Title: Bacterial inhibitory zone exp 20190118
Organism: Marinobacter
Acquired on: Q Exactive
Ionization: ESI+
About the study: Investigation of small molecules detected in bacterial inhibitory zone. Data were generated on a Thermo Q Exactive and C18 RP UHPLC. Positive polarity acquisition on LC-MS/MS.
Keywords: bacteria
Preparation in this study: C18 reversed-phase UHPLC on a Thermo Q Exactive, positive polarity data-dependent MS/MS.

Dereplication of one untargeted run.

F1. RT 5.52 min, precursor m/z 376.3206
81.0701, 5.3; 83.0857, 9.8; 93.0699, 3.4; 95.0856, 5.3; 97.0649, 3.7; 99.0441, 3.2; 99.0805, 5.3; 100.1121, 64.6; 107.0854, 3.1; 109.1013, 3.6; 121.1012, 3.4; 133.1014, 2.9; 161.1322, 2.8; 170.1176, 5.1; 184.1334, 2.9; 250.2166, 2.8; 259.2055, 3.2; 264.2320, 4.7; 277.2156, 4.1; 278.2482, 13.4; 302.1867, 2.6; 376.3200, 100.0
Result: Best ion formula, uncertain: C24H42NO2+.
Peaks: 376.3200 C24H42NO2+ (precursor); 278.2482 C18H32NO+; 277.2156 C18H29O2+; 264.2320 C17H30NO+; 259.2055 C18H27O+; 250.2166 C16H28NO+; 184.1334 C10H18NO2+; 170.1176 C9H16NO2+; 161.1322 C12H17+; 133.1014 C10H13+; 121.1012 C9H13+; 109.1013 C8H13+; 107.0854 C8H11+; 100.1121 C6H14N+; 99.0805 C6H11O+; 99.0441 C5H7O2+; 97.0649 C6H9O+; 95.0856 C7H11+; 93.0699 C7H9+; 83.0857 C6H11+; 81.0701 C6H9+

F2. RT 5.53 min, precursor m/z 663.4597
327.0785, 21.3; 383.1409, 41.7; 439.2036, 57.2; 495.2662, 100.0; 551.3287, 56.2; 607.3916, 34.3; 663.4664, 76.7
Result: No annotation.

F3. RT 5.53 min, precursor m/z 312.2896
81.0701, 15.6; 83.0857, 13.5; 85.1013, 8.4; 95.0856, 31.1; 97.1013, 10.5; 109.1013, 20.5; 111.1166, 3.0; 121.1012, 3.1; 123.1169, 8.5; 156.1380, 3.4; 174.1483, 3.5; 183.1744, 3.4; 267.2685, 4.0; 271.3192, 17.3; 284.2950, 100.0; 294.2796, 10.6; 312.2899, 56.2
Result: The ion is C19H38NO2+.
Peaks: 312.2899 C19H38NO2+ (precursor); 294.2796 C19H36NO+; 284.2950 C18H38NO+; 123.1169 C9H15+; 109.1013 C8H13+; 97.1013 C7H13+; 95.0856 C7H11+; 85.1013 C6H13+; 83.0857 C6H11+; 81.0701 C6H9+

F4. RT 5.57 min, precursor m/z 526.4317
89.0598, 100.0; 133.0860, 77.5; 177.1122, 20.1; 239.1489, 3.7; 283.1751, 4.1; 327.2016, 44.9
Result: Ion C27H60NO8+, likely [M+NH4]+ of C27H56O8; structure open.
Candidates for C27H56O8 [M+NH4]+, with the chance of each: CCCCCCCCCCCCCOCCOCCOCCOCCOCCOCCOCCO (0.19); CCCCCCCCCCCC(C)OCCOCCOCCOCCOCCOCCOCCO (in silico) (0.10); none of these (0.71)
Peaks: 327.2016 C14H31O8+; 283.1751 C12H27O7+

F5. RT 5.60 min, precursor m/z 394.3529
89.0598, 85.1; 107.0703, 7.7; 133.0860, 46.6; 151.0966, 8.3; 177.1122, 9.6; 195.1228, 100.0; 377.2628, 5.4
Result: Ion C21H48NO5+, likely [M+NH4]+ of C21H44O5; structure open. Class: Organooxygen compounds.
Candidates for C21H44O5 [M+NH4]+, with the chance of each: 2-[2-[2-(2-tridecoxyethoxy)ethoxy]ethoxy]ethanol, CCCCCCCCCCCCCOCCOCCOCCOCCO (0.13); 2-[2-[2-(2-tridecan-7-yloxyethoxy)ethoxy]ethoxy]ethanol, CCCCCCC(CCCCCC)OCCOCCOCCOCCO (0.06); CCCCCCCCCCCC(C)OCCOCCOCCOCCO (in silico) (0.04); none of these (0.77)
Peaks: 195.1228 C8H19O5+; 151.0966 C6H15O4+; 107.0703 C4H11O3+

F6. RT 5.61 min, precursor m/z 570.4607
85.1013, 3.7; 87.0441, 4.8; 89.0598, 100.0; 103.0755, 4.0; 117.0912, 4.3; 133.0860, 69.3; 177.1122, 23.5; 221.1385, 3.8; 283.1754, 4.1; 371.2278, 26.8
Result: Ion C29H64NO9+, likely [M+NH4]+ of C29H60O9; structure open. Class: Organooxygen compounds.
Candidates for C29H60O9 [M+NH4]+, with the chance of each: CCCCCCCCCCCC(C)OCCOCCOCCOCCOCCOCCOCCOCCO (0.26); CCCCCCCCCCCCCOCCOCCOCCOCCOCCOCCOCCOCCO (0.14); CCCCCCCCCCC(CC)OCCOCCOCCOCCOCCOCCOCCOCCO (in silico) (0.04); CCCCCCC(CCCCCC)OCCOCCOCCOCCOCCOCCOCCOCCO (in silico) (0.03); none of these (0.53)
Peaks: 371.2278 C16H35O9+; 283.1754 C12H27O7+; 177.1122 C8H17O4+; 133.0860 C6H13O3+; 117.0912 C6H13O2+; 89.0598 C4H9O2+; 87.0441 C4H7O2+

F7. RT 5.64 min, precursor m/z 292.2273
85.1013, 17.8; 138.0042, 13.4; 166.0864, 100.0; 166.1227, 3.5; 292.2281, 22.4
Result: Ion C18H30NO2+, likely [M+H]+ of C18H29NO2; structure open.
Candidates for C18H29NO2 [M+H]+, with the chance of each: 2-(nonan-2-ylamino)-3-phenylpropanoic acid, CCCCCCCC(C)NC(Cc1ccccc1)C(=O)O (0.24); none of these (0.76)
Peaks: 292.2281 C18H30NO2+ (precursor); 166.0864 C9H12NO2+; 85.1013 C6H13+

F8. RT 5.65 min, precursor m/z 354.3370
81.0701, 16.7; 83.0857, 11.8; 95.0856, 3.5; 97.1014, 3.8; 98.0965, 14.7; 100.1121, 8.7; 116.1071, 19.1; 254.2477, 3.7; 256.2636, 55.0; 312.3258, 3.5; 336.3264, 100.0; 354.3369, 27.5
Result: Ion C22H44NO2+, likely [M+H]+ of C22H43NO2; structure open.
Peaks: 354.3369 C22H44NO2+ (precursor); 336.3264 C22H42NO+; 256.2636 C16H34NO+; 116.1071 C6H14NO+; 100.1121 C6H14N+; 98.0965 C6H12N+; 83.0857 C6H11+; 81.0701 C6H9+

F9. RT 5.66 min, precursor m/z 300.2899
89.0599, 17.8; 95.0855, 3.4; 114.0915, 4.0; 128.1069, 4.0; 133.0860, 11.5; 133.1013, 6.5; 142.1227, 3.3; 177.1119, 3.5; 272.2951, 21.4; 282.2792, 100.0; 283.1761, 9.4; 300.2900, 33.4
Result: The ion is C18H38NO2+. May be an in-source fragment.
Peaks: 300.2900 C18H38NO2+ (precursor); 282.2792 C18H36NO+; 272.2951 C17H38NO+; 133.1013 C10H13+; 128.1069 C7H14NO+; 114.0915 C6H12NO+

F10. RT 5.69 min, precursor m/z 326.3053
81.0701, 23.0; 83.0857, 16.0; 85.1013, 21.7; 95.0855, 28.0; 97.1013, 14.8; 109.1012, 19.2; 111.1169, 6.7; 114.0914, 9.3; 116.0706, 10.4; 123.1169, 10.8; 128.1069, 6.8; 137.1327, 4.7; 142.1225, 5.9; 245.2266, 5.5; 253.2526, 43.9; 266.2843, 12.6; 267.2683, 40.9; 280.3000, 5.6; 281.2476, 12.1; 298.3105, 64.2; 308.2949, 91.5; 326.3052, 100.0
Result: Ion C20H40NO2+, likely [M+H]+ of C20H39NO2; structure open.
Peaks: 326.3052 C20H40NO2+ (precursor); 308.2949 C20H38NO+; 298.3105 C19H40NO+; 281.2476 C18H33O2+; 280.3000 C19H38N+; 267.2683 C18H35O+; 266.2843 C18H36N+; 253.2526 C17H33O+; 245.2266 C18H29+; 142.1225 C8H16NO+; 137.1327 C10H17+; 128.1069 C7H14NO+; 123.1169 C9H15+; 116.0706 C5H10NO2+; 114.0914 C6H12NO+; 111.1169 C8H15+; 109.1012 C8H13+; 97.1013 C7H13+; 95.0855 C7H11+; 85.1013 C6H13+; 83.0857 C6H11+; 81.0701 C6H9+

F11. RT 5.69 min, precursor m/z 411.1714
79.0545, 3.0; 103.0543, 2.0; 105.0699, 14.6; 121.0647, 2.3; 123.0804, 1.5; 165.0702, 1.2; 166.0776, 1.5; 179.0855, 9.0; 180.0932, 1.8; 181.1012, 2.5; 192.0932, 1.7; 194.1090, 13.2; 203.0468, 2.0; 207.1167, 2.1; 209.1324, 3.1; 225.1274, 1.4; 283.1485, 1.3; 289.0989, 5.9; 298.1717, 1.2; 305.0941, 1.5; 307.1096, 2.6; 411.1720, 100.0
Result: Ion C24H28O4P+, likely [M+H]+ of C24H27O4P; structure open.
Peaks: 411.1720 C24H28O4P+ (precursor); 307.1096 C16H20O4P+; 305.0941 C16H18O4P+; 289.0989 C16H18O3P+; 283.1485 C22H19+; 225.1274 C16H17O+; 209.1324 C16H17+; 207.1167 C16H15+; 203.0468 C8H12O4P+; 194.1090 C15H14+•; 192.0932 C15H12+•; 181.1012 C14H13+; 180.0932 C14H12+•; 179.0855 C14H11+; 166.0776 C13H10+•; 165.0702 C13H9+; 123.0804 C8H11O+; 121.0647 C8H9O+; 105.0699 C8H9+; 103.0543 C8H7+; 79.0545 C6H7+

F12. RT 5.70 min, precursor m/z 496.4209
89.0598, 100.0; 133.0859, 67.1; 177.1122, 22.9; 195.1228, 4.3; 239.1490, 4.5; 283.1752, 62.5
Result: Ion C26H58NO7+, likely [M+NH4]+ of C26H54O7; structure open.
Candidates for C26H54O7 [M+NH4]+, with the chance of each: 3,6,9,12,15,18-Hexaoxadotriacontan-1-ol, CCCCCCCCCCCCCCOCCOCCOCCOCCOCCOCCO (0.30); CCCCCCCCCCCCC(C)OCCOCCOCCOCCOCCOCCO (in silico) (0.07); none of these (0.63)
Peaks: 283.1752 C12H27O7+; 239.1490 C10H23O6+; 195.1228 C8H19O5+

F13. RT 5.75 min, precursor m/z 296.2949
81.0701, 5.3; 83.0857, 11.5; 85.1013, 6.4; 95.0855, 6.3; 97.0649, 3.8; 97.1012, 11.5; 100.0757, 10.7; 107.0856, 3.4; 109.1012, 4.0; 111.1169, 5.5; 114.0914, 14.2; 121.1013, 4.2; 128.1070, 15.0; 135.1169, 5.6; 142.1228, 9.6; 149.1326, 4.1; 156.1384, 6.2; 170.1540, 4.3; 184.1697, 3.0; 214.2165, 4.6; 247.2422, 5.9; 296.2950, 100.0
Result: Ion C19H38NO+, likely [M+H]+ of C19H37NO; structure open.
Peaks: 296.2950 C19H38NO+ (precursor); 247.2422 C18H31+; 214.2165 C13H28NO+; 184.1697 C11H22NO+; 170.1540 C10H20NO+; 156.1384 C9H18NO+; 149.1326 C11H17+; 142.1228 C8H16NO+; 135.1169 C10H15+; 128.1070 C7H14NO+; 121.1013 C9H13+; 114.0914 C6H12NO+; 111.1169 C8H15+; 109.1012 C8H13+; 107.0856 C8H11+; 100.0757 C5H10NO+; 97.1012 C7H13+; 97.0649 C6H9O+; 95.0855 C7H11+; 85.1013 C6H13+; 83.0857 C6H11+; 81.0701 C6H9+

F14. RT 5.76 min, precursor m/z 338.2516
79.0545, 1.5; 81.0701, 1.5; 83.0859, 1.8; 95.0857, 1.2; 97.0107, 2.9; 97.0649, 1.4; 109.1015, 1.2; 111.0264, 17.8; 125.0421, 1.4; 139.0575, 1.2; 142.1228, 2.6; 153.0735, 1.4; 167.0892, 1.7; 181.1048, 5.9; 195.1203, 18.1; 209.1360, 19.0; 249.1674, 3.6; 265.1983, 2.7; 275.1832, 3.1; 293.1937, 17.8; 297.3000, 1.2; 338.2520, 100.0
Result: Ion C20H36NOS+, likely [M+H]+ of C20H35NOS; structure open.
Peaks: 338.2520 C20H36NOS+ (precursor); 293.1937 C18H29OS+; 275.1832 C18H27S+; 265.1983 C17H29S+; 249.1674 C16H25S+; 209.1360 C13H21S+; 195.1203 C12H19S+; 181.1048 C11H17S+; 167.0892 C10H15S+; 153.0735 C9H13S+; 142.1228 C8H16NO+; 139.0575 C8H11S+; 125.0421 C7H9S+; 111.0264 C6H7S+; 109.1015 C8H13+; 97.0649 C6H9O+; 97.0107 C5H5S+; 95.0857 C7H11+; 83.0859 C6H11+; 81.0701 C6H9+; 79.0545 C6H7+

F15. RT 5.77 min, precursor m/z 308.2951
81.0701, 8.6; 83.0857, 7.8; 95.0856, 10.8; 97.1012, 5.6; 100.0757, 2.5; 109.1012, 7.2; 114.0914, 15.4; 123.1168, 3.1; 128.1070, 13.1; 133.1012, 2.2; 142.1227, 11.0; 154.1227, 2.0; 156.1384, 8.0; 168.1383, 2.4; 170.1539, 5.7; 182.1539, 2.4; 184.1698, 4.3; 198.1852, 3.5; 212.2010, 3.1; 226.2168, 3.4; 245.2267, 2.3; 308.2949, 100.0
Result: The ion is C20H38NO+.
Peaks: 308.2949 C20H38NO+ (precursor); 245.2267 C18H29+; 226.2168 C14H28NO+; 212.2010 C13H26NO+; 198.1852 C12H24NO+; 184.1698 C11H22NO+; 182.1539 C11H20NO+; 170.1539 C10H20NO+; 168.1383 C10H18NO+; 156.1384 C9H18NO+; 154.1227 C9H16NO+; 142.1227 C8H16NO+; 133.1012 C10H13+; 128.1070 C7H14NO+; 123.1168 C9H15+; 114.0914 C6H12NO+; 109.1012 C8H13+; 100.0757 C5H10NO+; 97.1012 C7H13+; 95.0856 C7H11+; 83.0857 C6H11+; 81.0701 C6H9+

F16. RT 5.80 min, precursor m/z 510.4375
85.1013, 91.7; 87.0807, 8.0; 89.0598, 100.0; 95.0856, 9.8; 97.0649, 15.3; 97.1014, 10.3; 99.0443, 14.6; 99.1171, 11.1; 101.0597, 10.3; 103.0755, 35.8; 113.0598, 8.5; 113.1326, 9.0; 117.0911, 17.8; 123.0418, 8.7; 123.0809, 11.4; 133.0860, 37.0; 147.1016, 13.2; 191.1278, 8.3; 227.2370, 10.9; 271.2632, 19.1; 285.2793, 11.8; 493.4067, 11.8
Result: Ion C27H60NO7+, likely [M+NH4]+ of C27H56O7; structure open.
Peaks: 271.2632 C17H35O2+; 227.2370 C15H31O+; 191.1278 C9H19O4+; 147.1016 C7H15O3+; 123.0809 C8H11O+; 117.0911 C6H13O2+; 113.1326 C8H17+; 113.0598 C6H9O2+; 103.0755 C5H11O2+; 101.0597 C5H9O2+; 99.1171 C7H15+; 99.0443 C5H7O2+; 97.1014 C7H13+; 97.0649 C6H9O+; 95.0856 C7H11+; 87.0807 C5H11O+; 85.1013 C6H13+

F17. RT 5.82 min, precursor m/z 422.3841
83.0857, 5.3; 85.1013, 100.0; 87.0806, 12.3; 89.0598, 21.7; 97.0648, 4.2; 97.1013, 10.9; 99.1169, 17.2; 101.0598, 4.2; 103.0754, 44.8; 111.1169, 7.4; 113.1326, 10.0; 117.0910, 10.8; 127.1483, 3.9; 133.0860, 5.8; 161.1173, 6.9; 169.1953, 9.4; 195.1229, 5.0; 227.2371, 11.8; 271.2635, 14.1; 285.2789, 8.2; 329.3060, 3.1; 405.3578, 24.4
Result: Ion C23H52NO5+, likely [M+NH4]+ of C23H48O5; structure open.
Candidates for C23H48O5 [M+NH4]+, with the chance of each: CCCCCCCCCCCCOCCOCC(C)OCC(C)OCC(C)O (in silico) (0.17); none of these (0.83)
Peaks: 405.3578 C23H49O5+; 227.2371 C15H31O+; 195.1229 C8H19O5+; 169.1953 C12H25+; 161.1173 C8H17O3+; 117.0910 C6H13O2+; 113.1326 C8H17+; 111.1169 C8H15+; 103.0754 C5H11O2+; 101.0598 C5H9O2+; 99.1169 C7H15+; 97.1013 C7H13+; 97.0648 C6H9O+; 87.0806 C5H11O+; 85.1013 C6H13+; 83.0857 C6H11+

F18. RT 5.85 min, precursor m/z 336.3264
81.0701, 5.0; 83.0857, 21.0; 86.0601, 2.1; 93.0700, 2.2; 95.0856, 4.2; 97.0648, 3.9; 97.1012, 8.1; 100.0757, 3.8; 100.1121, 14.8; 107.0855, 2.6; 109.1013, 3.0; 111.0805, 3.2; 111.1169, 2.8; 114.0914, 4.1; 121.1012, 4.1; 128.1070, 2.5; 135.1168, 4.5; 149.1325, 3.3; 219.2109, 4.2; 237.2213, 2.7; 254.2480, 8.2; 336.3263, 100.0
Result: Ion C22H42NO+, likely [M+H]+ of C22H41NO; structure open.
Peaks: 336.3263 C22H42NO+ (precursor); 254.2480 C16H32NO+; 237.2213 C16H29O+; 219.2109 C16H27+; 149.1325 C11H17+; 135.1168 C10H15+; 128.1070 C7H14NO+; 121.1012 C9H13+; 114.0914 C6H12NO+; 111.1169 C8H15+; 111.0805 C7H11O+; 109.1013 C8H13+; 107.0855 C8H11+; 100.1121 C6H14N+; 100.0757 C5H10NO+; 97.1012 C7H13+; 97.0648 C6H9O+; 95.0856 C7H11+; 93.0700 C7H9+; 86.0601 C4H8NO+; 83.0857 C6H11+; 81.0701 C6H9+

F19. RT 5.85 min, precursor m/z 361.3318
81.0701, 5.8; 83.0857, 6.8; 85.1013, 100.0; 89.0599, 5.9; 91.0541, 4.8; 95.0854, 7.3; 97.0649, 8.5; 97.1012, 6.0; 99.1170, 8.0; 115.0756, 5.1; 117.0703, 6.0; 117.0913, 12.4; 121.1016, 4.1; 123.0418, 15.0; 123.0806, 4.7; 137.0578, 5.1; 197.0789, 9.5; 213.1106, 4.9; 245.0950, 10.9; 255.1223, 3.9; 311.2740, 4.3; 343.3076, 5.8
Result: The ion is C21H45O4+. Another ion of the same compound would help confirm this.
Peaks: 123.0806 C8H11O+; 121.1016 C9H13+; 117.0913 C6H13O2+; 115.0756 C6H11O2+; 99.1170 C7H15+; 97.1012 C7H13+; 97.0649 C6H9O+; 95.0854 C7H11+; 91.0541 C7H7+; 85.1013 C6H13+; 83.0857 C6H11+; 81.0701 C6H9+

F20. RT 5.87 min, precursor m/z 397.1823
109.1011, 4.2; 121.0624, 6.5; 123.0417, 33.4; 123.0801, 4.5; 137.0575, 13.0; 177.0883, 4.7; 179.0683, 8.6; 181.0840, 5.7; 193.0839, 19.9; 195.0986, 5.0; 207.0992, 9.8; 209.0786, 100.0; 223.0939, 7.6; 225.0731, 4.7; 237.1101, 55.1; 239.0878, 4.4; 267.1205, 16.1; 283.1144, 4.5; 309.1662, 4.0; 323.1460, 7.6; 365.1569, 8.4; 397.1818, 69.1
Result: Ion C18H30NaO8+, likely [M+Na]+ of C18H30O8; structure open.
Peaks: 397.1818 C18H30NaO8+ (precursor); 365.1569 C17H26NaO7+; 323.1460 C15H24NaO6+; 309.1662 C15H26NaO5+; 283.1144 C12H20NaO6+; 267.1205 C12H20NaO5+; 239.0878 C10H16NaO5+; 237.1101 C11H18NaO4+; 225.0731 C9H14NaO5+; 223.0939 C10H16NaO4+; 209.0786 C9H14NaO4+; 207.0992 C10H16NaO3+; 195.0986 C9H16NaO3+; 193.0839 C9H14NaO3+; 181.0840 C8H14NaO3+; 179.0683 C8H12NaO3+; 177.0883 C9H14NaO2+; 137.0575 C6H10NaO2+; 123.0801 C8H11O+; 123.0417 C5H8NaO2+; 121.0624 C6H10NaO+; 109.1011 C8H13+

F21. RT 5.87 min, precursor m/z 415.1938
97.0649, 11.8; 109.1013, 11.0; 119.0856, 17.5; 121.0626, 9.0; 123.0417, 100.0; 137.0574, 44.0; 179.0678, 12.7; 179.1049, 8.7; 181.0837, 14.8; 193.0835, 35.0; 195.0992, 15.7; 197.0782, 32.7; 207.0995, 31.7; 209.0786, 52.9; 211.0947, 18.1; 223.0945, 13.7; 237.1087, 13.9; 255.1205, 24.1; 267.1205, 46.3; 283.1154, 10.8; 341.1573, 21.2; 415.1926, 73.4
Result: The ion is C18H32NaO9+. Another ion of the same compound would help confirm this.
Peaks: 415.1926 C18H32NaO9+ (precursor); 341.1573 C15H26NaO7+; 283.1154 C12H20NaO6+; 267.1205 C12H20NaO5+; 255.1205 C11H20NaO5+; 237.1087 C11H18NaO4+; 223.0945 C10H16NaO4+; 211.0947 C9H16NaO4+; 209.0786 C9H14NaO4+; 207.0995 C10H16NaO3+; 197.0782 C8H14NaO4+; 195.0992 C9H16NaO3+; 193.0835 C9H14NaO3+; 181.0837 C8H14NaO3+; 179.1049 C9H16NaO2+; 179.0678 C8H12NaO3+; 137.0574 C6H10NaO2+; 123.0417 C5H8NaO2+; 121.0626 C6H10NaO+; 119.0856 C9H11+; 109.1013 C8H13+; 97.0649 C6H9O+

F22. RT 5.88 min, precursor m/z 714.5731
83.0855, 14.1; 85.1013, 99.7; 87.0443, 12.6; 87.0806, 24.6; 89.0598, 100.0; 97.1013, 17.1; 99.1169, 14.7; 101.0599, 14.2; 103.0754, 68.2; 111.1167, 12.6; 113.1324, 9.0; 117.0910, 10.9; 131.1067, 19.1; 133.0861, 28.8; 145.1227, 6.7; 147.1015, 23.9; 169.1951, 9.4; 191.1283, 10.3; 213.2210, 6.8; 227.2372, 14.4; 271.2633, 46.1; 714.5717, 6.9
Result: Ion C37H80NO11+, likely [M+NH4]+ of C37H76O11; structure open.
Candidates for C37H76O11 [M+NH4]+, with the chance of each: CCCCCCCCCCCCOCC(C)OCC(C)OCC(C)OCC(C)OCC(C)OCCOCCOCCOCCOCCO (0.14); none of these (0.86)
Peaks: 714.5717 C37H80NO11+ (precursor); 271.2633 C17H35O2+; 227.2372 C15H31O+; 213.2210 C14H29O+; 191.1283 C9H19O4+; 169.1951 C12H25+; 147.1015 C7H15O3+; 145.1227 C8H17O2+; 131.1067 C7H15O2+; 117.0910 C6H13O2+; 113.1324 C8H17+; 111.1167 C8H15+; 103.0754 C5H11O2+; 101.0599 C5H9O2+; 99.1169 C7H15+; 97.1013 C7H13+; 87.0806 C5H11O+; 87.0443 C4H7O2+; 85.1013 C6H13+; 83.0855 C6H11+

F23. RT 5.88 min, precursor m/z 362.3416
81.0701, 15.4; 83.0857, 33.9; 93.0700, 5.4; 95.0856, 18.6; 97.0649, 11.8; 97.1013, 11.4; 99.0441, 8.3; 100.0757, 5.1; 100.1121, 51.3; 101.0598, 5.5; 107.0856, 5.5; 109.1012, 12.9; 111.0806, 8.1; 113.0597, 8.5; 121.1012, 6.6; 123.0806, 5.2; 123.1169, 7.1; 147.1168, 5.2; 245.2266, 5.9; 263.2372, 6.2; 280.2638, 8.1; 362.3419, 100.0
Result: Ion C24H44NO+, likely [M+H]+ of C24H43NO; structure open.
Peaks: 362.3419 C24H44NO+ (precursor); 280.2638 C18H34NO+; 263.2372 C18H31O+; 245.2266 C18H29+; 147.1168 C11H15+; 123.1169 C9H15+; 123.0806 C8H11O+; 121.1012 C9H13+; 111.0806 C7H11O+; 109.1012 C8H13+; 107.0856 C8H11+; 100.1121 C6H14N+; 100.0757 C5H10NO+; 97.1013 C7H13+; 97.0649 C6H9O+; 95.0856 C7H11+; 93.0700 C7H9+; 83.0857 C6H11+; 81.0701 C6H9+

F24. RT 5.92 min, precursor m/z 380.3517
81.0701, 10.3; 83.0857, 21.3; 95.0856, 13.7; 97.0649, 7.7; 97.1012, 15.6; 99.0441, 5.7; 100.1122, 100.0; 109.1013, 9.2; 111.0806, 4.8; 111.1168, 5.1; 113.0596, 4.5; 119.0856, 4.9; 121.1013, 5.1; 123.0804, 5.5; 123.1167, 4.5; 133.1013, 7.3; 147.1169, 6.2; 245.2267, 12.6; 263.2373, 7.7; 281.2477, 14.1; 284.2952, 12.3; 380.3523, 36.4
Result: Best ion formula, uncertain: C24H46NO2+.
Peaks: 380.3523 C24H46NO2+ (precursor); 284.2952 C18H38NO+; 281.2477 C18H33O2+; 263.2373 C18H31O+; 147.1169 C11H15+; 133.1013 C10H13+; 123.1167 C9H15+; 123.0804 C8H11O+; 121.1013 C9H13+; 119.0856 C9H11+; 113.0596 C6H9O2+; 111.1168 C8H15+; 111.0806 C7H11O+; 109.1013 C8H13+; 100.1122 C6H14N+; 99.0441 C5H7O2+; 97.1012 C7H13+; 97.0649 C6H9O+; 95.0856 C7H11+; 83.0857 C6H11+; 81.0701 C6H9+

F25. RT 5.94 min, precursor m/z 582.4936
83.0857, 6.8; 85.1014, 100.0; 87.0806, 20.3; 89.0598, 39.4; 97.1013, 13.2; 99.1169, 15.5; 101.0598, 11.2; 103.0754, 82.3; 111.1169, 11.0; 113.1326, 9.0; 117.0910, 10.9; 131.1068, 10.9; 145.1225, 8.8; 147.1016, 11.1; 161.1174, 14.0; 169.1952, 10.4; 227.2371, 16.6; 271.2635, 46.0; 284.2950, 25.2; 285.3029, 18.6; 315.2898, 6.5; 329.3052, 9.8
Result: The ion is C31H68NO8+.
Peaks: 315.2898 C19H39O3+; 284.2950 C18H38NO+; 271.2635 C17H35O2+; 227.2371 C15H31O+; 169.1952 C12H25+; 161.1174 C8H17O3+; 147.1016 C7H15O3+; 145.1225 C8H17O2+; 131.1068 C7H15O2+; 117.0910 C6H13O2+; 113.1326 C8H17+; 111.1169 C8H15+; 103.0754 C5H11O2+; 101.0598 C5H9O2+; 99.1169 C7H15+; 97.1013 C7H13+; 87.0806 C5H11O+; 85.1014 C6H13+; 83.0857 C6H11+
